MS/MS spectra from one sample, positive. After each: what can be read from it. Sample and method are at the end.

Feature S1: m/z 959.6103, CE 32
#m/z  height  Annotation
184.0728  9  C5H15NO4P+
308.2947  4  C20H38NO+
339.2888  46  C21H39O3+
462.2968  14
480.3072  100
Result: Ion formula C46H93N2O14P2+; adduct and structure open. Estimated probability 0.94. Elutes at 5.5 min.

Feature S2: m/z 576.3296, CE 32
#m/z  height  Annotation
57.0700  8  C4H9+
71.0854  7  C5H11+
81.0334  43  C5H5O+
81.0698  6  C6H9+
85.1011  4  C6H13+
95.0854  7  C7H11+
435.3094  100  C26H43O5+ (C2H8NO4P lost)
576.3293  5  C28H51NO9P+ precursor
Result: Ion formula C28H51NO9P+; adduct and structure open. Estimated probability 0.90. Elutes at 5.5 min.

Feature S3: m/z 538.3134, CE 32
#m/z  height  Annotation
57.0700  8  C4H9+
71.0854  7  C5H11+
81.0699  4  C6H9+
85.0283  26  C4H5O2+
95.0854  6  C7H11+
397.2942  100  C23H41O5+ (C2H8NO4P lost)
538.3117  18  C25H49NO9P+ precursor
Result: Ion formula C25H49NO9P+; adduct and structure open. Estimated probability 0.95. Elutes at 5.5 min.

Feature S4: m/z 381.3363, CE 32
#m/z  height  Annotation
55.0544  10  C4H7+
69.0698  45  C5H9+
81.0698  20  C6H9+
83.0854  24  C6H11+
95.0854  39  C7H11+
97.1010  19  C7H13+
107.0855  11  C8H11+
109.1010  67  C8H13+
111.0804  13  C7H11O+
111.1166  14  C8H15+
121.1007  18
123.1166  33
135.1167  12  C10H15+
137.0956  17  C9H13O+
137.1323  14  C10H17+
139.1111  10  C9H15O+
151.1478  24  C11H19+
163.1476  12  C12H19+
191.1792  10  C14H23+ (C10H22O3 lost)
345.3155  20  C24H41O+ (2 H2O lost)
363.3252  100  C24H43O2+ (H2O lost)
381.3362  84  C24H45O3+ precursor
Result: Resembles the [M+H]+ spectrum of FA 22:1 (m/z 339.3258); the precursor differs by +C2H2O. So [M+H]+ of C24H44O3. The formula is firmer than the structure. Elutes at 5.5 min.

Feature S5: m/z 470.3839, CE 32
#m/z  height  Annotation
60.0808  9  C3H10N+
69.0697  3  C5H9+
85.0282  69  C4H5O2+
144.1016  3  C7H14NO2+
145.0492  5  C6H9O4+
470.3828  100  C27H52NO5+ precursor
Result: acylcarnitine; CAR 20:1;O; C27H51NO5; [M+H]+. Elutes at 5.5 min.

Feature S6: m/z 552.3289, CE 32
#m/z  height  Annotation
57.0700  8  C4H9+
71.0490  22  C4H7O+
71.0855  7  C5H11+
81.0698  4  C6H9+
95.0853  8  C7H11+
99.0439  14  C5H7O2+
109.1011  6  C8H13+
367.2838  4  C22H39O4+ (C4H12NO5P lost)
411.3097  100  C24H43O5+ (C2H8NO4P lost)
412.3124  4
534.3187  7  C26H49NO8P+ (H2O lost)
552.3240  15  C26H51NO9P+ precursor
Result: Ion formula C26H51NO9P+; adduct and structure open. Estimated probability 0.97. Elutes at 5.5 min.

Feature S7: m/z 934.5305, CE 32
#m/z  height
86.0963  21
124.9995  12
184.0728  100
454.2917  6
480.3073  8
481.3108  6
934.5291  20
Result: Unassigned. Elutes at 5.5 min.

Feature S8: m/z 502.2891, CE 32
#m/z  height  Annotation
69.0698  5
81.0698  4  C6H9+
83.0854  4  C6H11+
95.0853  5  C7H11+
109.1009  4  C8H13+
120.9659  8
195.0022  6  C3H9NaO6P+
339.2886  15
361.2709  4
379.2802  3  C21H40NaO4+ (C2H6NO3P lost)
441.2366  20  C21H39NaO6P+ (C2H7NO lost)
459.2472  74  C21H41NaO7P+ (C2H5N lost)
460.2519  3
502.2892  100  C23H46NNaO7P+ precursor
Result: [M+Na]+ of C23H46NO7P. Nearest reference: LPE 18:1; the fit is partial. The chain is known only by its carbons and double bonds. Elutes at 5.6 min.

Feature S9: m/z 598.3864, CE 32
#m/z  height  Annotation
60.0807  8  C3H10N+
69.0697  5  C5H9+
86.0962  28  C5H12N+
95.0854  5  C7H11+
104.1067  48  C5H14NO+
109.1008  6  C8H13+
124.9995  13  C2H6O4P+
184.0728  100  C5H15NO4P+
580.3760  5  C32H55NO6P+ (H2O lost)
598.3865  73  C32H57NO7P+ precursor
Result: Level 3: LPC 24:5 | C32H56NO7P | [M+H]+. Elutes at 5.6 min.

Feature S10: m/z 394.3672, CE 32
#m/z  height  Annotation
55.0544  7  C4H7+
57.0699  2  C4H9+
60.0808  1  C3H10N+
67.0542  18  C5H7+
69.0698  11  C5H9+
79.0541  3  C6H7+
81.0698  21  C6H9+
83.0854  6  C6H11+
93.0699  2  C7H9+
95.0854  19  C7H11+
97.0645  1  C6H9O+
97.1011  3  C7H13+
107.0852  2  C8H11+
109.1010  9  C8H13+
121.1011  2
123.1165  4
137.1320  2  C10H17+
151.1476  1  C11H19+
335.2941  34  C22H39O2+ (C3H9N lost)
394.3673  100  C25H48NO2+ precursor
Result: Likely formula C25H48NO2 ([M]+, ion C25H48NO2+). Estimated probability 0.92. Elutes at 5.6 min.

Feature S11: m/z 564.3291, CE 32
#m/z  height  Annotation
67.0542  5  C5H7+
69.0698  7  C5H9+
81.0697  6  C6H9+
83.0854  6  C6H11+
85.0282  29  C4H5O2+
86.0962  5  C5H12N+
95.0853  7  C7H11+
109.1009  4  C8H13+
184.0729  25  C5H15NO4P+
423.3096  100  C25H43O5+ (C2H8NO4P lost)
546.3171  5  C27H49NO8P+ (H2O lost)
564.3281  22  C27H51NO9P+ precursor
Result: Ion formula C27H51NO9P+; adduct and structure open. Likely class: Glycerophospholipids. Estimated probability 0.98. Elutes at 5.6 min.

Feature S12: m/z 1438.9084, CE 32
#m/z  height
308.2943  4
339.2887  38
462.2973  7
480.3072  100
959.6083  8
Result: No confident match or formula. Elutes at 5.6 min.

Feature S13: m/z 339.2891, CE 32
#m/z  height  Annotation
55.0543  8  C4H7+
57.0336  3  C3H5O+
57.0699  4  C4H9+
67.0541  6  C5H7+
69.0697  14  C5H9+
71.0854  2  C5H11+
79.0541  2  C6H7+
81.0697  8  C6H9+
83.0853  10  C6H11+
85.1010  1  C6H13+
93.0697  4  C7H9+
95.0853  8  C7H11+
97.0646  1  C6H9O+
97.1010  5  C7H13+
107.0853  3  C8H11+
109.1010  4  C8H13+
111.1165  2  C8H15+
121.1009  4
123.1165  1
135.1164  3  C10H15+
149.1321  1  C11H17+ (C10H22O3 lost)
339.2887  100  C21H39O3+ precursor
Result: Ion formula C21H39O3+; adduct and structure open. Estimated probability 1.00. Elutes at 5.6 min.

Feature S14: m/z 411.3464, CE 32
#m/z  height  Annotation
57.0700  25  C4H9+
67.0542  11  C5H7+
69.0698  39  C5H9+
71.0490  23  C4H7O+
71.0854  18  C5H11+
81.0698  26  C6H9+
83.0854  27  C6H11+
85.1011  16  C6H13+
95.0854  41  C7H11+
97.1010  24  C7H13+
99.0439  14  C5H7O2+
107.0853  11  C8H11+
109.1010  51  C8H13+
111.0802  14  C7H11O+
111.1167  13  C8H15+
121.1009  18
123.1165  58
137.0960  26  C9H13O+
155.1064  19  C9H15O2+
347.3307  35  C24H43O+ (CH2O2 + H2O lost)
375.3253  100  C25H43O2+ (2 H2O lost)
393.3371  24  C25H45O3+ (H2O lost)
Result: Tentative composition C25H47O4+. Estimated probability 0.82. Elutes at 5.6 min.

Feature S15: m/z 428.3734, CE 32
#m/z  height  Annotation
57.0700  27  C4H9+
69.0698  84  C5H9+
71.0853  24  C5H11+
81.0697  38  C6H9+
83.0854  48  C6H11+
85.0283  25  C4H5O2+
95.0854  73  C7H11+
97.1012  33  C7H13+
109.1010  100  C8H13+
111.1168  25  C8H15+
121.1009  31
123.0799  24
123.1165  84
137.1318  27  C10H17+
151.1478  30  C11H19+
333.3149  21  C23H41O+ (C2H9NO3 lost)
347.3301  27  C24H43O+ (CH7NO3 lost)
351.3253  33  C23H43O2+ (C2H7NO2 lost)
375.3255  76  C25H43O2+ (2 H2O + NH3 lost)
393.3375  79  C25H45O3+ (H2O + NH3 lost)
411.3484  74  C25H47O4+ (NH3 lost)
428.3706  52  C25H50NO4+ precursor
Result: Likely formula C25H46O4 ([M+NH4]+, ion C25H50NO4+). Estimated probability 0.96. Elutes at 5.6 min.
Structure candidates for C25H46O4 [M+NH4]+, most likely first: CCCCCCCCCCCCCCCCCC1(C)CC2(C)OC(=O)CC2OO1 (in silico) 9%; CCC1OC(=O)C(C)C(C)C(C)C(C)C(C)(C)CC(C)C(=O)C(C)C(O)C1(C)C 4%; not listed 87%

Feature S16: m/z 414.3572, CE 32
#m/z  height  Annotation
60.0808  10  C3H10N+
69.0697  4  C5H9+
85.0283  87  C4H5O2+
95.0853  5  C7H11+
109.1011  5  C8H13+
322.3102  10  C21H40NO+ (C3H8O3 lost)
355.2835  4  C21H39O4+ (C3H9N lost)
368.3159  8  C22H42NO3+ (C2H6O lost)
414.3572  100  C24H48NO4+ precursor
Result: Level 3: CAR 17:0 | C24H47NO4 | [M+H]+. Elutes at 5.6 min.

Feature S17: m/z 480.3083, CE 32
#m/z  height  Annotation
55.0543  4  C4H7+
62.0601  29  C2H8NO+
69.0698  8  C5H9+
81.0698  4  C6H9+
83.0854  6  C6H11+
86.0963  25  C5H12N+
95.0854  5  C7H11+
104.1068  41  C5H14NO+
124.9995  17  C2H6O4P+
155.0102  4  C3H8O5P+
181.0259  10  C5H10O5P+
184.0728  14  C5H15NO4P+
240.0996  7  C8H19NO5P+
308.2946  8  C20H38NO+ (C3H9O6P lost)
339.2889  100  C21H39O3+ (C2H8NO4P lost)
419.2549  5  C21H40O6P+ (C2H7NO lost)
462.2968  31  C23H45NO6P+ (H2O lost)
Result: Ion formula C23H47NO7P+; adduct and structure open. Estimated probability 1.00. Elutes at 5.6 min.

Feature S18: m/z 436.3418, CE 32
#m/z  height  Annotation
57.0336  63  C3H5O+
67.0542  93  C5H7+
69.0697  44  C5H9+
79.0541  66  C6H7+
81.0698  90  C6H9+
91.0541  100  C7H7+
93.0699  76  C7H9+
95.0853  99  C7H11+
97.0648  45  C6H9O+
99.0439  50  C5H7O2+
105.0696  57  C8H9+
107.0856  59  C8H11+
109.1009  57  C8H13+
117.0694  58  C9H9+
119.0853  61  C9H11+
121.1008  63
131.0852  81  C10H11+
133.1010  58  C10H13+
145.1011  56  C11H13+
171.1164  45  C13H15+
173.1320  43  C13H17+
295.2429  52
Result: Ion formula C26H46NO4+; adduct and structure open. Estimated probability 0.99. Elutes at 5.6 min.

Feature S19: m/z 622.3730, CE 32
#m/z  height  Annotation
86.0963  20  C5H12N+
124.9995  11  C2H6O4P+
184.0728  100  C5H15NO4P+
Result: Ion formula C30H57NO10P+; adduct and structure open. Likely class: Glycerophospholipids. Estimated probability 0.97. Elutes at 5.7 min.

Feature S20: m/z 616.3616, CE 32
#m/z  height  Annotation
57.0700  8  C4H9+
67.0542  5  C5H7+
71.0854  6  C5H11+
81.0334  33  C5H5O+
81.0698  5  C6H9+
83.0854  4  C6H11+
95.0854  7  C7H11+
109.1010  5  C8H13+
135.0800  8  C9H11O+
137.0593  5  C8H9O2+
163.0749  5  C10H11O2+
475.3407  100  C29H47O5+ (C2H8NO4P lost)
616.3579  10  C31H55NO9P+ precursor
Result: Ion formula C31H55NO9P+; adduct and structure open. Likely class: Glycerophospholipids. Estimated probability 0.91. Elutes at 5.7 min.

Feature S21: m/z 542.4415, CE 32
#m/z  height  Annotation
57.0700  29  C4H9+
69.0698  71  C5H9+
81.0698  38  C6H9+
83.0854  60  C6H11+
95.0853  63  C7H11+
97.0647  34  C6H9O+
97.1009  32  C7H13+
107.0852  24  C8H11+
109.1011  100  C8H13+
111.1162  29  C8H15+
113.0593  24  C6H9O2+
121.1011  31
123.0801  39
123.1168  60
137.1322  26  C10H17+
151.1479  29  C11H19+
213.0239  27
461.3986  27  C30H53O3+ (CH7NO3 lost)
479.4066  26  C30H55O4+ (CH5NO2 lost)
489.3922  41  C31H53O4+ (2 H2O + NH3 lost)
507.4071  49
525.4161  74  C31H57O6+ (NH3 lost)
Result: Tentative composition C31H60NO6+. Estimated probability 0.55. Elutes at 5.7 min.

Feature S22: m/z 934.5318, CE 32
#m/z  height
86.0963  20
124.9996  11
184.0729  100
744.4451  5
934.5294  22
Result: No confident match or formula. Elutes at 5.7 min.

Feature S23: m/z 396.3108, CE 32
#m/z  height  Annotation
57.0701  28  C4H9+
67.0542  52  C5H7+
69.0699  53  C5H9+
81.0698  71  C6H9+
83.0855  48  C6H11+
84.0809  26
91.0542  28  C7H7+
93.0698  32  C7H9+
95.0855  100  C7H11+
105.0699  32  C8H9+
109.1011  73  C8H13+
119.0855  35  C9H11+
121.1005  35
123.0805  31
123.1167  33
133.1010  28  C10H13+
142.1592  29
202.2164  73  C12H28NO+ (C11H14O3 lost)
269.2263  34  C20H29+ (C3H13NO4 lost)
287.2362  49  C20H31O+ (C3H11NO3 lost)
300.9767  28
378.3456  25
Result: Ion formula C23H42NO4+; adduct and structure open. Estimated probability 1.00. Elutes at 5.7 min.

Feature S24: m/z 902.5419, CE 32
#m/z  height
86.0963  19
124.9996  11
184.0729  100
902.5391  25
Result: Unknown. Elutes at 5.7 min.

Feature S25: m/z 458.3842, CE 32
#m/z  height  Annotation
55.0544  12  C4H7+
57.0700  13  C4H9+
67.0541  9  C5H7+
69.0698  35  C5H9+
81.0696  19  C6H9+
83.0853  23  C6H11+
85.0283  78  C4H5O2+
95.0854  29  C7H11+
97.0648  16  C6H9O+
97.1008  14  C7H13+
99.0438  10  C5H7O2+
101.0596  9  C5H9O2+
107.0852  11  C8H11+
109.1010  38  C8H13+
111.1166  8  C8H15+
113.0591  12  C6H9O2+
121.1010  16
123.0800  21
123.1164  21
137.1320  8  C10H17+
151.1478  11  C11H19+
458.3881  100  C26H52NO5+ precursor
Result: [M+H]+ of CAR 19:0;O, C26H51NO5 (rule-based lipid annotation). The places of the oxygens and of any double bond are not determined. Elutes at 5.7 min.

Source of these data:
Organism: Mus musculus
Acquired on: Thermo Q Exactive HF hybrid Orbitrap
Medium: standard chow diet
Material: liver
Study: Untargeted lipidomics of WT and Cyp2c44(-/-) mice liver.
